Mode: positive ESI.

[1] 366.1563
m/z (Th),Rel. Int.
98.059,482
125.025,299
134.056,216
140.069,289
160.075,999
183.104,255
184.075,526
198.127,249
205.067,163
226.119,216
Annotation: C16H21FN5O4+ fits the precursor and fragments; [M+H]+ of C16H20FN5O4. Structure not assigned. RT 5.9 min.
Peak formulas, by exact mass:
  98.059: C5H8NO+
  134.056: C3H8N3O3+
  160.075: C10H10NO+
  183.104: C8H12FN4+ (loss of C8H9NO4)
  198.127: C14H16N+ (loss of C2H5FN4O4)

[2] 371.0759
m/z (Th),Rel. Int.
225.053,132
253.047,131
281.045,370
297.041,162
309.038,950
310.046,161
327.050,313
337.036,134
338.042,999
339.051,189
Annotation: C19H15O8+; most likely C19H14O8 as [M+H]+. No structure assigned. (p = 0.95). RT 5.9 min.
Peak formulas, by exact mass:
  225.053: C14H9O3+ (loss of C5H6O5)
  281.045: C16H9O5+ (loss of C3H6O3)
  309.038: C17H9O6+ (loss of C2H6O2)
  310.046: C17H10O6+•
  327.050: C17H11O7+ (loss of C2H4O)
  338.042: C18H10O7+•
  339.051: C18H11O7+ (loss of CH4O)

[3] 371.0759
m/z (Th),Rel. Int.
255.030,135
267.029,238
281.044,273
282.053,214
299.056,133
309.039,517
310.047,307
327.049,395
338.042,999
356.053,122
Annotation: C19H15O8+; most likely C19H14O8 as [M+H]+. No structure assigned. (p = 0.98). RT 5.9 min.
Peak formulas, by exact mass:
  281.044: C16H9O5+ (loss of C3H6O3)
  309.039: C17H9O6+ (loss of C2H6O2)
  310.047: C17H10O6+•
  327.049: C17H11O7+ (loss of C2H4O)
  338.042: C18H10O7+•
  356.053: C18H12O8+•

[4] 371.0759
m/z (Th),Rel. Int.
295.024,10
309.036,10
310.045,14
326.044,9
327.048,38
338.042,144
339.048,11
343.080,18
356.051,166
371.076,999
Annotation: C19H15O8+; most likely C19H14O8 as [M+H]+. No structure assigned. (p = 0.97). RT 5.9 min.
Peak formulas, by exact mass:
  327.048: C17H11O7+ (loss of C2H4O)
  338.042: C18H10O7+•
  339.048: C18H11O7+ (loss of CH4O)
  343.080: C18H15O7+ (loss of CO)
  356.051: C18H12O8+•
  371.076: C19H15O8+ precursor

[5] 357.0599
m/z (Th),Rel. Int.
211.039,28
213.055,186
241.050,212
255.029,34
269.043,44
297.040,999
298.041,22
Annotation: C18H13O8+; most likely C18H12O8 as [M+H]+. No structure assigned. (p = 0.96). RT 5.9 min.
Peak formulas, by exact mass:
  213.055: C13H9O3+ (loss of C5H4O5)
  241.050: C14H9O4+ (loss of C4H4O4)
  269.043: C15H9O5+ (loss of C3H4O3)
  297.040: C16H9O6+ (loss of C2H4O2)
Structure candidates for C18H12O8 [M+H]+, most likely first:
  0.05 CC(=O)OC1Oc2ccccc2-c2c1oc1cc(O)c(O)c(O)c1c2=O
  0.03 CC(=O)OC1Oc2c(O)cccc2-c2c1oc1cc(O)cc(O)c1c2=O (in silico)
  0.03 CC(=O)OC1CC(=O)c2c1c1c(O)cc3c(c1oc2=O)C1C=COC1O3 (in silico)
  0.89 none of these

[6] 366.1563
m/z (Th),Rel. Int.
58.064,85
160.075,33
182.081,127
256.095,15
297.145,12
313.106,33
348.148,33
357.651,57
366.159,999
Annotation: Unassigned. RT 5.9 min.

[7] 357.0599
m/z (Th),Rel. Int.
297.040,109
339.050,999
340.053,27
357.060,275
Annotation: Ion formula C18H13O8+; adduct and structure open. (p = 0.90). RT 5.8 min.
Peak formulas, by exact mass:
  297.040: C16H9O6+ (loss of C2H4O2)
  339.050: C18H11O7+ (loss of H2O)
  357.060: C18H13O8+ precursor

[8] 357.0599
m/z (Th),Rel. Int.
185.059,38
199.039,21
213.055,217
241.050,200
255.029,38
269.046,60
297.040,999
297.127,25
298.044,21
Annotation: Ion formula C18H13O8+; adduct and structure open. (p = 1.00). RT 5.8 min.
Peak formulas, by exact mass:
  213.055: C13H9O3+ (loss of C5H4O5)
  241.050: C14H9O4+ (loss of C4H4O4)
  297.040: C16H9O6+ (loss of C2H4O2)

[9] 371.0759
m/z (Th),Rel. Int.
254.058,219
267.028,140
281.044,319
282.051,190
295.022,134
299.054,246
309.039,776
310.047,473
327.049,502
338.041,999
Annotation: C19H15O8+; most likely C19H14O8 as [M+H]+. No structure assigned. (p = 0.99). RT 5.9 min.
Peak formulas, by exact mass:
  281.044: C16H9O5+ (loss of C3H6O3)
  282.051: C16H10O5+•
  299.054: C16H11O6+ (loss of C3H4O2)
  309.039: C17H9O6+ (loss of C2H6O2)
  310.047: C17H10O6+•
  327.049: C17H11O7+ (loss of C2H4O)
  338.041: C18H10O7+•

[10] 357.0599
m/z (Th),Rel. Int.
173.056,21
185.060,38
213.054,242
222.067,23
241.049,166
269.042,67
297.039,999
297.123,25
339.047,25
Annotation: C18H13O8+; most likely C18H12O8 as [M+H]+. No structure assigned. (p = 0.95). RT 5.9 min.
Peak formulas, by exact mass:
  213.054: C13H9O3+ (loss of C5H4O5)
  241.049: C14H9O4+ (loss of C4H4O4)
  269.042: C15H9O5+ (loss of C3H4O3)
  297.039: C16H9O6+ (loss of C2H4O2)
Structure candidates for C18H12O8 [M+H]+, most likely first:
  0.05 CC(=O)OC1Oc2ccccc2-c2c1oc1cc(O)c(O)c(O)c1c2=O
  0.03 CC(=O)OC1Oc2c(O)cccc2-c2c1oc1cc(O)cc(O)c1c2=O (in silico)
  0.03 CC(=O)OC1CC(=O)c2c1c1c(O)cc3c(c1oc2=O)C1C=COC1O3 (in silico)
  0.89 none of these

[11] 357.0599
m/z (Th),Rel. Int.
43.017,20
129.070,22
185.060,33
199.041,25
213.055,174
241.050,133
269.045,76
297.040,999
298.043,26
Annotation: C18H13O8+; most likely C18H12O8 as [M+H]+. No structure assigned. (p = 0.96). RT 5.8 min.
Peak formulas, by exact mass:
  241.050: C14H9O4+ (loss of C4H4O4)
  297.040: C16H9O6+ (loss of C2H4O2)
Structure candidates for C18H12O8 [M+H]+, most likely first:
  0.05 CC(=O)OC1Oc2ccccc2-c2c1oc1cc(O)c(O)c(O)c1c2=O
  0.03 CC(=O)OC1Oc2c(O)cccc2-c2c1oc1cc(O)cc(O)c1c2=O (in silico)
  0.03 CC(=O)OC1CC(=O)c2c1c1c(O)cc3c(c1oc2=O)C1C=COC1O3 (in silico)
  0.89 none of these

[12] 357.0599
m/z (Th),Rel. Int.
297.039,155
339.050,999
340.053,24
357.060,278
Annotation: Ion formula C18H13O8+; adduct and structure open. (p = 0.90). RT 5.8 min.
Peak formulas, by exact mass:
  297.039: C16H9O6+ (loss of C2H4O2)
  339.050: C18H11O7+ (loss of H2O)
  357.060: C18H13O8+ precursor

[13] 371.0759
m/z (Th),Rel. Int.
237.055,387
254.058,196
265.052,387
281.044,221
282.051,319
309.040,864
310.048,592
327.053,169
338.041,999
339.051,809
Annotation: C19H15O8+; most likely C19H14O8 as [M+H]+. No structure assigned. (p = 0.94). RT 6.0 min.
Peak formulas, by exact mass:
  254.058: C15H10O4+•
  281.044: C16H9O5+ (loss of C3H6O3)
  282.051: C16H10O5+•
  309.040: C17H9O6+ (loss of C2H6O2)
  310.048: C17H10O6+•
  338.041: C18H10O7+•
  339.051: C18H11O7+ (loss of CH4O)

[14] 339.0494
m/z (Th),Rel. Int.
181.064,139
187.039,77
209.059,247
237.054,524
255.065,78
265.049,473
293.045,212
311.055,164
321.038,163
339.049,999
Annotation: Ion formula C18H11O7+; adduct and structure open. (p = 1.00). RT 6.0 min.
Peak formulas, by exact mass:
  187.039: C11H7O3+ (loss of C7H4O4)
  209.059: C14H9O2+ (loss of C4H2O5)
  237.054: C15H9O3+ (loss of C3H2O4)
  255.065: C15H11O4+ (loss of C3O3)
  265.049: C16H9O4+ (loss of C2H2O3)
  293.045: C17H9O5+ (loss of CH2O2)
  311.055: C17H11O6+ (loss of CO)
  339.049: C18H11O7+ precursor

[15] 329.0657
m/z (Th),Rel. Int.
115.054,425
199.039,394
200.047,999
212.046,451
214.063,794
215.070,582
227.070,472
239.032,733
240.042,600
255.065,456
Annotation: C17H13O7+; most likely C17H12O7 as [M+H]+. No structure assigned. Likely class: Coumarins and derivatives. (p = 0.93). RT 6.0 min.
Peak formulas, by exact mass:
  115.054: C9H7+
  199.039: C12H7O3+ (loss of C5H6O4)
  200.047: C12H8O3+•
  212.046: C13H8O3+•
  214.063: C13H10O3+•
  215.070: C13H11O3+ (loss of C4H2O4)
  227.070: C14H11O3+ (loss of C3H2O4)
  240.042: C14H8O4+•
  255.065: C15H11O4+ (loss of C2H2O3)
Structure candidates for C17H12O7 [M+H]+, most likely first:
  0.24 aflatoxin G1, COc1cc2c(c3oc(=O)c4c(c13)CCOC4=O)C1C=COC1O2
  0.06 Aflatoxin M1, COc1cc2c(c3oc(=O)c4c(c13)CCC4=O)C1(O)C=COC1O2
  0.70 none of these

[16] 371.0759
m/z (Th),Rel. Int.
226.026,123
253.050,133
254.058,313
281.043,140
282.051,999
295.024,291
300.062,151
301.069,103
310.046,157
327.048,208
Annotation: C19H15O8+; most likely C19H14O8 as [M+H]+. No structure assigned. (p = 0.96). RT 5.8 min.
Peak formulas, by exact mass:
  253.050: C15H9O4+ (loss of C4H6O4)
  254.058: C15H10O4+•
  281.043: C16H9O5+ (loss of C3H6O3)
  282.051: C16H10O5+•
  300.062: C16H12O6+•
  301.069: C16H13O6+ (loss of C3H2O2)
  310.046: C17H10O6+•
  327.048: C17H11O7+ (loss of C2H4O)

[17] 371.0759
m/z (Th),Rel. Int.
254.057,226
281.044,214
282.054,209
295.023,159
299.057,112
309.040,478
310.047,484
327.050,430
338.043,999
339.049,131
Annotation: C19H15O8+; most likely C19H14O8 as [M+H]+. No structure assigned. (p = 0.97). RT 5.9 min.
Peak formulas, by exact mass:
  254.057: C15H10O4+•
  281.044: C16H9O5+ (loss of C3H6O3)
  309.040: C17H9O6+ (loss of C2H6O2)
  310.047: C17H10O6+•
  327.050: C17H11O7+ (loss of C2H4O)
  338.043: C18H10O7+•

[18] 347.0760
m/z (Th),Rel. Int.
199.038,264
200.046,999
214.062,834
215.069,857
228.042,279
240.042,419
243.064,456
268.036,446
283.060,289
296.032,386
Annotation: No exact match. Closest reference: aflatoxin G1, COc1cc2c(c3oc(=O)c4c(c13)CCOC4=O)C1C=COC1O2 ([M+H]+ 329.0656), shifted by +18.0106 (+H2O). Ion formula C17H15O8+. The link is tentative. RT 6.0 min.
Peak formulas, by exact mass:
  199.038: C12H7O3+ (loss of C5H8O5)
  200.046: C12H8O3+•
  214.062: C13H10O3+•
  215.069: C13H11O3+ (loss of C4H4O5)
  228.042: C13H8O4+•
  240.042: C14H8O4+•
  243.064: C14H11O4+ (loss of C3H4O4)
  268.036: C15H8O5+•
  283.060: C16H11O5+ (loss of CH2O2 + H2O)

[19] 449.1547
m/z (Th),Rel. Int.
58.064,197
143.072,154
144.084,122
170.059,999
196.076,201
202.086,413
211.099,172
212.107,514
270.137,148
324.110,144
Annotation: Unassigned. RT 5.9 min.

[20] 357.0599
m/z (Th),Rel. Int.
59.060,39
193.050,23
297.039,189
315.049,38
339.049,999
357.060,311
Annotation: Ion formula C18H13O8+; adduct and structure open. (p = 0.90). RT 5.9 min.
Peak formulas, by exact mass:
  297.039: C16H9O6+ (loss of C2H4O2)
  339.049: C18H11O7+ (loss of H2O)
  357.060: C18H13O8+ precursor

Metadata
Organism or sample type: Aspergillus section Flavi
Mass spectrometer: Agilent Quadrupole Time-of-Flight LC/MS
Run details: extract: isopropanol:ethyl acetate (1:3) with 1% formic acid; medium: Czapek yeast agar (CYA); time: 7 days; material: agar culture plugs
Data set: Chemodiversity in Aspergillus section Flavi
